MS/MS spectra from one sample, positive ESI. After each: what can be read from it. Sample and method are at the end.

{"spectrum_id": "S1", "precursor_mz": 530.2770, "z": "1+", "mz": [86.096, 93.071, 95.085, 107.086, 109.101, 126.022, 387.253, 388.256, 512.269, 513.271], "intensity": [17, 11, 15, 9, 9, 77, 100, 28, 30, 11], "ann": ["C5H12N+", "C7H9+", "C7H11+", "C8H11+", "C8H13+", "C2H8NO3S+", "C24H35O4+", "", "C26H42NO7S+", ""]}
Annotation: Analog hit: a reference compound | CC(CCC(=O)NCCS(=O)(=O)O)C1CCC2C3C=CC4CC(=O)CCC4(C)C3CC(O)C12C | [M+H]+ | delta +34.0055 | +H2O2. So [M+H]+ of C26H43NO8S. The link is tentative. Elutes at 204 s.

{"spectrum_id": "S2", "precursor_mz": 384.2386, "z": "1+", "mz": [70.066, 86.096, 107.086, 167.107, 180.102, 257.194, 285.184, 303.198, 331.190, 349.201], "intensity": [26, 68, 27, 57, 100, 28, 59, 32, 43, 33], "ann": ["", "", "C8H11+", "C10H15O2+", "C10H14NO2+", "", "C19H25O2+", "C19H27O3+", "C20H27O4+", "C20H29O5+"]}
Annotation: Composition C20H34NO6+; not identified further. Estimated probability 0.94. Elutes at 206 s.

{"spectrum_id": "S3", "precursor_mz": 315.1947, "z": "1+", "mz": [95.085, 109.101, 145.101, 146.105, 147.080, 147.117, 251.179, 253.195, 269.189, 315.195], "intensity": [9, 14, 58, 8, 13, 8, 14, 9, 25, 100], "ann": ["C7H11+", "C8H13+", "C11H13+", "", "C10H11O+", "C11H15+", "C19H23+", "C19H25+", "C19H25O+", "C20H27O3+ (precursor)"]}
Annotation: Composition C20H27O3+; not identified further. Estimated probability 1.00. Elutes at 208 s.

{"spectrum_id": "S4", "precursor_mz": 313.1787, "z": "1+", "mz": [145.101, 173.096, 187.112, 209.133, 211.112, 249.163, 267.174, 268.177, 269.189, 313.179], "intensity": [22, 12, 12, 12, 41, 10, 100, 23, 14, 14], "ann": ["C11H13+", "C12H13O+", "C13H15O+", "C16H17+", "C15H15O+", "C19H21+", "C19H23O+", "", "C19H25O+", "C20H25O3+ (precursor)"]}
Annotation: Composition C20H25O3+; not identified further. Estimated probability 1.00. Elutes at 208 s.

{"spectrum_id": "S5", "precursor_mz": 394.2589, "z": "1+", "mz": [211.112, 267.174, 268.177, 271.119, 272.127, 285.184, 313.179, 331.190, 332.193, 376.248], "intensity": [24, 100, 24, 20, 18, 32, 19, 73, 20, 11], "ann": ["C15H15O+", "C19H23O+", "", "", "", "C19H25O2+", "C20H25O3+", "C20H27O4+", "", "C22H34NO4+"]}
Annotation: Composition C22H36NO5+; not identified further. Likely class: Prenol lipids. Estimated probability 0.99. Elutes at 209 s.

{"spectrum_id": "S6", "precursor_mz": 347.1850, "z": "1+", "mz": [201.091, 211.112, 267.174, 283.168, 285.184, 301.179, 313.179, 329.174, 331.190, 347.185], "intensity": [39, 22, 100, 23, 32, 12, 15, 28, 35, 17], "ann": ["C13H13O2+", "C15H15O+", "C19H23O+", "C19H23O2+", "C19H25O2+", "C19H25O3+", "", "C20H25O4+", "", "C20H27O5+ (precursor)"]}
Annotation: Composition C20H27O5+; not identified further. Estimated probability 1.00. Elutes at 209 s.

{"spectrum_id": "S7", "precursor_mz": 576.2268, "z": "1+", "mz": [86.096, 126.022, 159.117, 208.064, 211.148, 335.236, 353.247, 460.252, 478.262, 479.266], "intensity": [23, 100, 18, 15, 15, 46, 40, 17, 44, 16], "ann": ["C5H12N+", "C2H8NO3S+", "C12H15+", "C7H14NO4S+", "C16H19+", "C24H31O+", "C24H33O2+", "", "C26H40NO5S+", ""]}
Annotation: Composition C26H42NO9S2+; not identified further. Likely class: Steroids and steroid derivatives. Estimated probability 0.99. Elutes at 212 s.

{"spectrum_id": "S8", "precursor_mz": 229.1431, "z": "1+", "mz": [81.070, 105.070, 119.086, 123.117, 147.117, 148.120, 157.101, 165.127, 175.112, 229.143], "intensity": [24, 18, 16, 21, 99, 15, 18, 50, 23, 100], "ann": ["C6H9+", "C8H9+", "C9H11+", "C9H15+", "C11H15+", "", "C12H13+", "C11H17O+", "C12H15O+", "C12H21O4+ (precursor)"]}
Annotation: Composition C12H21O4+; not identified further. Estimated probability 1.00. Elutes at 213 s.

{"spectrum_id": "S9", "precursor_mz": 494.2571, "z": "1+", "mz": [126.022, 155.085, 209.132, 210.136, 227.143, 315.210, 333.221, 334.224, 351.232, 476.247], "intensity": [47, 9, 100, 18, 10, 8, 26, 7, 19, 16], "ann": ["C2H8NO3S+", "C12H11+", "C16H17+", "", "C16H19O+", "C24H27+", "C24H29O+", "", "C24H31O2+", "C26H38NO5S+"]}
Annotation: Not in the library, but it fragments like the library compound (CC(CCC(=O)NCCS(=O)(=O)O)C1CCC2C3C=CC4CC(=O)CCC4(C)C3CC(O)C12C) offset by -2.0157 = -H2. Formula C26H39NO6S, [M+H]+. Probably two fewer hydrogens (one more ring or double bond); the site is not known. The scaffold is a hypothesis. Elutes at 213 s.

{"spectrum_id": "S10", "precursor_mz": 371.2577, "z": "1+", "mz": [95.085, 133.101, 159.117, 211.148, 213.164, 335.236, 353.247, 354.250, 355.262, 371.258], "intensity": [68, 27, 34, 38, 26, 45, 98, 28, 77, 100], "ann": ["C7H11+", "C10H13+", "C12H15+", "C16H19+", "C16H21+", "C24H31O+", "C24H33O2+", "", "", "C24H35O3+ (precursor)"]}
Annotation: Composition C24H35O3+; not identified further. Likely class: Steroids and steroid derivatives. May be an in-source fragment. Estimated probability 1.00. Elutes at 215 s.

{"spectrum_id": "S11", "precursor_mz": 297.1843, "z": "1+", "mz": [131.086, 145.101, 173.132, 195.120, 209.132, 210.136, 251.179, 252.182, 253.195, 297.184], "intensity": [11, 12, 17, 13, 100, 19, 91, 22, 15, 62], "ann": ["C10H11+", "C11H13+", "C13H17+", "", "C16H17+", "", "C19H23+", "", "C19H25+", "C20H25O2+ (precursor)"]}
Annotation: Ion C20H25O2+, likely [M+H]+ of C20H24O2; structure open. Estimated probability 0.92. Elutes at 216 s.
Possible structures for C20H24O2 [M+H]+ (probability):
- 0.44 CC(C)c1ccc2c(c1)CCC1C3=C(CCC21C)C(=O)OC3
- 0.56 something else

{"spectrum_id": "S12", "precursor_mz": 700.3362, "z": "1+", "mz": [124.076, 180.102, 243.149, 285.090, 285.159, 287.105, 303.169, 410.174, 411.178, 575.252], "intensity": [14, 100, 35, 11, 38, 40, 35, 58, 14, 11], "ann": ["C7H10NO+", "C10H14NO2+", "C15H19N2O+", "", "", "", "", "", "", "C28H39N4O7S+"]}
Annotation: Ion C35H50N5O8S+, likely [M+H]+ of C35H49N5O8S; structure open. Likely class: Tetrapyrroles and derivatives. Estimated probability 0.93. Elutes at 216 s.
Possible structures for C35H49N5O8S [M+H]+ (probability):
- 0.06 CCC1=C(C)C(Cc2[nH]c(Cc3[nH]c(CC4NC(=O)C(C)=C4CC)c(C)c3CCC(=O)O)c(CCC(=O)NCCS(=O)(=O)O)c2C)NC1=O (in silico)
- 0.05 CCC1=C(C)C(Cc2[nH]c(Cc3[nH]c(CC4NC(=O)C(C)=C4CC)c(C)c3CCC(=O)NCCS(=O)(=O)O)c(CCC(=O)O)c2C)NC1=O (in silico)
- 0.89 something else

{"spectrum_id": "S13", "precursor_mz": 333.2055, "z": "1+", "mz": [81.070, 95.085, 107.086, 109.101, 147.117, 159.117, 269.189, 287.199, 315.194, 333.204], "intensity": [45, 52, 45, 56, 50, 43, 89, 100, 55, 89], "ann": ["C6H9+", "C7H11+", "C8H11+", "C8H13+", "C11H15+", "C12H15+", "C19H25O+", "C19H27O2+", "C20H27O3+", "C20H29O4+ (precursor)"]}
Annotation: Composition C20H29O4+; not identified further. Estimated probability 1.00. Elutes at 218 s.

{"spectrum_id": "S14", "precursor_mz": 232.1333, "z": "1+", "mz": [134.060, 161.083, 162.091, 175.099, 176.107, 189.115, 204.138, 205.142, 232.133], "intensity": [4, 2, 3, 3, 12, 6, 100, 18, 13], "ann": ["", "", "", "", "C11H14NO+", "", "C13H18NO+", "", "C14H18NO2+ (precursor)"]}
Annotation: Composition C14H18NO2+; not identified further. Estimated probability 1.00. Elutes at 218 s.

{"spectrum_id": "S15", "precursor_mz": 250.1429, "z": "1+", "mz": [69.070, 176.107, 182.050, 183.053, 194.050, 204.138, 205.142, 209.133, 232.133, 233.136], "intensity": [10, 7, 70, 5, 10, 100, 17, 5, 40, 7], "ann": ["C5H9+", "C11H14NO+", "", "", "", "C13H18NO+", "", "", "C14H18NO2+", ""]}
Annotation: Composition C14H20NO3+; not identified further. Estimated probability 1.00. Elutes at 218 s.

{"spectrum_id": "S16", "precursor_mz": 484.2449, "z": "1+", "mz": [95.085, 107.086, 152.071, 166.089, 180.102, 194.081, 303.169, 331.164, 359.160, 360.163], "intensity": [5, 6, 10, 14, 21, 5, 7, 22, 100, 25], "ann": ["C7H11+", "C8H11+", "C8H10NO2+", "", "C10H14NO2+", "C10H12NO3+", "C17H23N2O3+", "C18H23N2O4+", "C19H23N2O5+", ""]}
Annotation: Ion C26H34N3O6+, likely [M+H]+ of C26H33N3O6; structure open. Likely class: Tetrapyrroles and derivatives. Estimated probability 0.91. Elutes at 220 s.

{"spectrum_id": "S17", "precursor_mz": 331.1891, "z": "1+", "mz": [81.070, 135.117, 145.065, 147.117, 161.132, 163.075, 267.178, 285.184, 313.221, 331.190], "intensity": [14, 17, 15, 20, 25, 23, 22, 17, 16, 100], "ann": ["C6H9+", "C10H15+", "C10H9O+", "C11H15+", "C12H17+", "C10H11O2+", "", "C19H25O2+", "", "C20H27O4+ (precursor)"]}
Annotation: Composition C20H27O4+; not identified further. Estimated probability 1.00. Elutes at 221 s.

{"spectrum_id": "S18", "precursor_mz": 589.3013, "z": "1+", "mz": [299.138, 333.183, 343.165, 346.191, 348.207, 406.212, 464.218, 465.224, 466.232, 589.302], "intensity": [49, 22, 23, 42, 44, 29, 100, 77, 59, 33], "ann": ["C17H19N2O3+", "", "C19H23N2O4+", "C22H24N3O+", "C22H26N3O+", "C24H28N3O3+", "C26H30N3O5+", "C28H33O6+", "C26H32N3O5+", "C33H41N4O6+ (precursor)"]}
Annotation: Ion C33H41N4O6+, likely [M+H]+ of C33H40N4O6; structure open. Likely class: Tetrapyrroles and derivatives. Estimated probability 0.97. Elutes at 225 s.

{"spectrum_id": "S19", "precursor_mz": 299.1266, "z": "1+", "mz": [107.049, 108.052, 133.065, 134.068, 145.065, 149.060, 245.096, 253.195, 263.106, 281.116], "intensity": [78, 6, 100, 11, 10, 8, 7, 7, 17, 9], "ann": ["C7H7O+", "", "C9H9O+", "", "C10H9O+", "C9H9O2+", "C18H13O+", "", "C18H15O2+", "C18H17O3+"]}
Annotation: Formula C18H18O4, ion [M+H]+. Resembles Enterolactone (O=C1OCC(Cc2cccc(O)c2)C1Cc1cccc(O)c1) but not peak for peak; possibly an isomer. Belongs to Lignans, neolignans and related compounds > Furanoid lignans. Elutes at 226 s.

{"spectrum_id": "S20", "precursor_mz": 537.3227, "z": "1+", "mz": [60.081, 85.028, 95.085, 109.101, 126.022, 144.102, 287.222, 412.305, 413.308, 537.320], "intensity": [26, 100, 21, 15, 76, 20, 20, 45, 15, 87], "ann": ["C3H10N+", "C4H5O2+", "C7H11+", "C8H13+", "C2H8NO3S+", "C7H14NO2+", "C16H31O4+", "C23H42NO5+", "", "C25H49N2O8S+ (precursor)"]}
Annotation: Ion C25H49N2O8S+, likely [M+H]+ of C25H48N2O8S; structure open. Likely class: Fatty Acyls. Estimated probability 0.95. Elutes at 226 s.
Possible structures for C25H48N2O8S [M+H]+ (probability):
- 0.21 C[N+](C)(C)CC(CC(=O)[O-])OC(=O)CCCCCCCCCCCCCCC(=O)NCCS(=O)(=O)O (in silico)
- 0.79 something else

{"spectrum_id": "S21", "precursor_mz": 395.1128, "z": "1+", "mz": [107.049, 108.052, 165.018, 183.029, 243.065, 255.065, 259.060, 271.059, 271.120, 272.127], "intensity": [100, 8, 14, 20, 13, 21, 17, 8, 36, 30], "ann": ["C7H7O+", "", "C8H5O4+", "C8H7O5+", "C14H11O4+", "C15H11O4+", "C14H11O5+", "C15H11O5+", "", ""]}
Annotation: Ion C22H19O7+, likely [M+H]+ of C22H18O7; structure open. Likely class: Diarylheptanoids. Estimated probability 0.98. Elutes at 226 s.
Possible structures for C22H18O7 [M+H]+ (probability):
- 0.13 O=C1c2c(O)cc(O)c(Cc3cccc(O)c3)c2OC(c2ccc(O)cc2)C1O
- 0.87 something else

{"spectrum_id": "S22", "precursor_mz": 429.3006, "z": "1+", "mz": [81.070, 95.085, 107.086, 145.101, 159.119, 162.112, 393.279, 411.289, 412.293, 429.297], "intensity": [15, 26, 15, 15, 22, 15, 18, 40, 16, 100], "ann": ["C6H9+", "C7H11+", "C8H11+", "C11H13+", "", "", "C27H37O2+", "C27H39O3+", "", "C27H41O4+ (precursor)"]}
Annotation: Composition C27H41O4+; not identified further. Likely class: Steroids and steroid derivatives. Estimated probability 1.00. Elutes at 227 s.

{"spectrum_id": "S23", "precursor_mz": 415.3218, "z": "1+", "mz": [81.070, 95.085, 107.086, 109.101, 145.101, 159.117, 379.300, 397.311, 398.313, 415.321], "intensity": [29, 26, 21, 48, 29, 32, 26, 87, 25, 100], "ann": ["C6H9+", "C7H11+", "C8H11+", "C8H13+", "C11H13+", "C12H15+", "C27H39O+", "C27H41O2+", "", "C27H43O3+ (precursor)"]}
Annotation: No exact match. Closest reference: cholestan-6-oxo-3,5-diol (LMST01010126), CC(C)CCCC(C)C1CCC2C3CC(=O)C4(O)CC(O)CCC4(C)C3CCC12C ([M+H-H2O]+ 401.3414), shifted by +13.9793 (+O -H2). Ion formula C27H43O3+. Reads as CH2 oxidized to a carbonyl. The link is tentative. Elutes at 228 s.

{"spectrum_id": "S24", "precursor_mz": 295.2242, "z": "1+", "mz": [71.086, 81.070, 93.070, 95.085, 125.096, 145.101, 195.120, 236.156, 251.179, 277.215], "intensity": [28, 31, 32, 29, 32, 100, 31, 30, 61, 38], "ann": ["C5H11+", "C6H9+", "C7H9+", "C7H11+", "C8H13O+", "C11H13+", "", "", "", "C18H29O2+"]}
Annotation: Composition C18H31O3+; not identified further. Estimated probability 1.00. Elutes at 228 s.

{"spectrum_id": "S25", "precursor_mz": 405.2633, "z": "1+", "mz": [209.133, 213.164, 227.143, 229.159, 323.236, 333.221, 351.231, 352.235, 369.242, 387.253], "intensity": [51, 33, 34, 38, 85, 29, 94, 32, 100, 32], "ann": ["C16H17+", "C16H21+", "C16H19O+", "C16H21O+", "C23H31O+", "C24H29O+", "C24H31O2+", "", "C24H33O3+", "C24H35O4+"]}
Annotation: Composition C24H37O5+; not identified further. Likely class: Steroids and steroid derivatives. Estimated probability 1.00. Elutes at 231 s.

{"spectrum_id": "S26", "precursor_mz": 347.1849, "z": "1+", "mz": [107.085, 133.065, 173.117, 237.164, 255.174, 257.189, 283.168, 301.179, 302.182, 329.174], "intensity": [13, 15, 25, 24, 48, 41, 12, 100, 25, 14], "ann": ["C8H11+", "C9H9O+", "C9H17O3+", "C18H21+", "C18H23O+", "C18H25O+", "C19H23O2+", "C19H25O3+", "", "C20H25O4+"]}
Annotation: Ion C20H27O5+, likely [M+H]+ of C20H26O5; structure open. Estimated probability 0.94. Elutes at 231 s.

{"spectrum_id": "S27", "precursor_mz": 607.3132, "z": "1+", "mz": [148.076, 166.086, 167.090, 168.102, 180.102, 273.159, 291.170, 292.173, 303.169, 305.149], "intensity": [21, 100, 10, 7, 31, 6, 22, 4, 11, 5], "ann": ["C9H10NO+", "C9H12NO2+", "", "C9H14NO2+", "C10H14NO2+", "C16H21N2O2+", "C16H23N2O3+", "", "C17H23N2O3+", "C16H21N2O4+"]}
Annotation: Composition C33H43N4O7+; not identified further. Likely class: Tetrapyrroles and derivatives. Estimated probability 0.97. Elutes at 232 s.

{"spectrum_id": "S28", "precursor_mz": 320.2942, "z": "1+", "mz": [58.066, 81.070, 91.054, 92.057, 95.086, 107.086, 160.079, 228.232, 229.235, 320.294], "intensity": [14, 2, 42, 3, 2, 2, 10, 23, 4, 100], "ann": ["C3H8N+", "", "C7H7+", "", "C7H11+", "", "", "C14H30NO+", "", "C21H38NO+ (precursor)"]}
Annotation: Ion C21H38NO+, likely [M]+ of C21H38NO; structure open. Likely class: Benzene and substituted derivatives. Estimated probability 0.92. Elutes at 233 s.
Possible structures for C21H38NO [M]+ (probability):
- 0.49 benzyl-(12-hydroxydodecyl)-dimethylazanium, C[N+](C)(CCCCCCCCCCCCO)Cc1ccccc1
- 0.08 benzyl-(11-hydroxydodecyl)-dimethylazanium, CC(O)CCCCCCCCCC[N+](C)(C)Cc1ccccc1
- 0.05 benzyl-(2-hydroxydodecyl)-dimethylazanium, CCCCCCCCCCC(O)C[N+](C)(C)Cc1ccccc1
- 0.38 something else

{"spectrum_id": "S29", "precursor_mz": 454.3523, "z": "1+", "mz": [81.070, 95.086, 107.086, 109.101, 121.101, 133.103, 159.117, 173.132, 180.102, 303.169], "intensity": [27, 28, 26, 28, 23, 23, 22, 20, 100, 34], "ann": ["C6H9+", "C7H11+", "C8H11+", "C8H13+", "C9H13+", "", "C12H15+", "C13H17+", "C10H14NO2+", ""]}
Annotation: Composition C26H48NO5+; not identified further. Estimated probability 1.00. Elutes at 235 s.

{"spectrum_id": "S30", "precursor_mz": 297.2407, "z": "1+", "mz": [67.055, 81.070, 95.085, 109.101, 121.101, 123.117, 145.101, 209.133, 251.179, 279.231], "intensity": [63, 100, 87, 50, 44, 45, 64, 50, 59, 83], "ann": ["C5H7+", "C6H9+", "C7H11+", "C8H13+", "C9H13+", "C9H15+", "C11H13+", "", "", "C18H31O2+"]}
Annotation: Composition C18H33O3+; not identified further. Estimated probability 0.92. Elutes at 236 s.

{"spectrum_id": "S31", "precursor_mz": 333.2631, "z": "1+", "mz": [67.054, 81.070, 95.085, 107.085, 109.101, 113.096, 121.101, 123.117, 261.189, 279.231], "intensity": [56, 100, 89, 29, 49, 36, 32, 41, 33, 100], "ann": ["C5H7+", "C6H9+", "C7H11+", "C8H11+", "C8H13+", "C7H13O+", "C9H13+", "C9H15+", "", "C18H31O2+"]}
Annotation: Ion C18H37O5+, likely [M+H]+ of C18H36O5; structure open. Likely class: Fatty Acyls. Estimated probability 0.95. Elutes at 237 s.
Possible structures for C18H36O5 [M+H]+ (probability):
- 0.05 CCCCCC(O)C(O)CC(O)CCCCCCCCC(=O)O (in silico)
- 0.04 9,10,13-trihydroxystearic acid, CCCCCC(O)CCC(O)C(O)CCCCCCCC(=O)O
- 0.03 9,12,13-trihydroxyoctadecanoic acid, CCCCCC(O)C(O)CCC(O)CCCCCCCC(=O)O (in silico)
- 0.88 something else

{"spectrum_id": "S32", "precursor_mz": 391.2840, "z": "1+", "mz": [81.070, 95.085, 145.101, 147.117, 159.117, 161.132, 337.252, 355.263, 356.266, 373.273], "intensity": [16, 13, 14, 18, 39, 20, 22, 100, 30, 20], "ann": ["C6H9+", "C7H11+", "C11H13+", "C11H15+", "C12H15+", "C12H17+", "C24H33O+", "C24H35O2+", "", "C24H37O3+"]}
Annotation: Ion C24H39O4+, likely [M+H]+ of C24H38O4; structure open. Likely class: Steroids and steroid derivatives. Estimated probability 0.81. Elutes at 238 s.
Possible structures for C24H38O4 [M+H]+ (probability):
- 0.06 3beta,6beta-Dihydroxychol-4-en-24-oic Acid, CC(CCC(=O)O)C1CCC2C3CC(O)C4=CC(O)CCC4(C)C3CCC12C
- 0.06 3beta,7beta-Dihydroxychol-5-en-24-oic Acid, CC(CCC(=O)O)C1CCC2C3C(O)C=C4CC(O)CCC4(C)C3CCC12C
- 0.88 something else

{"spectrum_id": "S33", "precursor_mz": 431.3172, "z": "1+", "mz": [81.070, 95.085, 107.086, 119.086, 121.101, 145.101, 147.117, 159.117, 355.263, 413.305], "intensity": [38, 52, 45, 37, 35, 43, 40, 66, 72, 100], "ann": ["C6H9+", "C7H11+", "C8H11+", "C9H11+", "C9H13+", "C11H13+", "C11H15+", "C12H15+", "C24H35O2+", "C27H41O3+"]}
Annotation: Composition C27H43O4+; not identified further. Likely class: Steroids and steroid derivatives. Estimated probability 1.00. Elutes at 238 s.

{"spectrum_id": "S34", "precursor_mz": 278.1889, "z": "1+", "mz": [67.054, 81.070, 91.054, 95.085, 105.070, 109.101, 117.070, 191.085, 233.132, 278.189], "intensity": [19, 27, 35, 28, 30, 12, 27, 14, 40, 100], "ann": ["C5H7+", "C6H9+", "C7H7+", "C7H11+", "C8H9+", "C8H13+", "C9H9+", "C15H11+", "C18H17+", "C20H24N+ (precursor)"]}
Annotation: Composition C20H24N+; not identified further. Likely class: Dibenzocycloheptenes. Estimated probability 1.00. Elutes at 239 s.

{"spectrum_id": "S35", "precursor_mz": 297.1838, "z": "1+", "mz": [93.070, 145.101, 146.104, 195.117, 209.132, 236.156, 237.161, 251.179, 282.160, 297.184], "intensity": [7, 55, 6, 14, 8, 16, 6, 24, 14, 100], "ann": ["C7H9+", "C11H13+", "", "C15H15+", "C16H17+", "", "", "C19H23+", "", "C20H25O2+ (precursor)"]}
Annotation: Composition C20H25O2+; not identified further. Likely class: Prenol lipids. Estimated probability 1.00. Elutes at 240 s.

{"spectrum_id": "S36", "precursor_mz": 486.3226, "z": "1+", "mz": [82.065, 95.085, 107.085, 109.101, 128.071, 133.101, 183.117, 353.247, 468.312, 486.321], "intensity": [7, 7, 6, 6, 13, 8, 6, 7, 7, 100], "ann": ["C5H8N+", "C7H11+", "C8H11+", "C8H13+", "C6H10NO2+", "C10H13+", "C14H15+", "C24H33O2+", "C29H42NO4+", "C29H44NO5+ (precursor)"]}
Annotation: Composition C29H44NO5+; not identified further. Estimated probability 0.98. Elutes at 243 s.

{"spectrum_id": "S37", "precursor_mz": 563.3376, "z": "1+", "mz": [60.081, 85.028, 121.101, 126.022, 135.117, 144.102, 413.305, 431.315, 438.321, 563.337], "intensity": [38, 93, 47, 100, 33, 33, 84, 46, 49, 99], "ann": ["C3H10N+", "C4H5O2+", "C9H13+", "C2H8NO3S+", "C10H15+", "C7H14NO2+", "", "C22H43N2O6+", "C25H44NO5+", "C27H51N2O8S+ (precursor)"]}
Annotation: Ion C27H51N2O8S+, likely [M+H]+ of C27H50N2O8S; structure open. Estimated probability 0.93. Elutes at 243 s.
Possible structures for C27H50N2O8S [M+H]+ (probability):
- 0.19 C[N+](C)(C)CC(CC(=O)[O-])OC(=O)CCCCCCCC=CCCCCCCCC(=O)NCCS(=O)(=O)O (in silico)
- 0.81 something else

{"spectrum_id": "S38", "precursor_mz": 452.3387, "z": "1+", "mz": [81.070, 95.086, 107.087, 109.102, 121.101, 126.022, 159.117, 353.247, 371.259, 389.269], "intensity": [75, 65, 75, 70, 74, 95, 62, 86, 100, 74], "ann": ["C6H9+", "C7H11+", "C8H11+", "C8H13+", "C9H13+", "", "C12H15+", "C24H33O2+", "C24H35O3+", "C24H37O4+"]}
Annotation: Composition C26H46NO5+; not identified further. Estimated probability 0.95. Elutes at 244 s.

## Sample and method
Species: Mus musculus
Instrument: Q-Exactive
Preparation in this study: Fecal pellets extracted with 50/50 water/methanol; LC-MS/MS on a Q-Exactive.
Sample: extract: 50/50 water/methanol; cage: 6; time: collection 7; medium: high-fat diet; setting: In chamber; treatment: intermittent hypoxia (IHH); latitude and longitude as deposited: 32.84 N, 117.26 W; material: feces; genotype: LDLR knockout; dose: 6 weeks
Study: Mouse Fecal Metabolites
Keywords: Mouse, Fecal, Feces
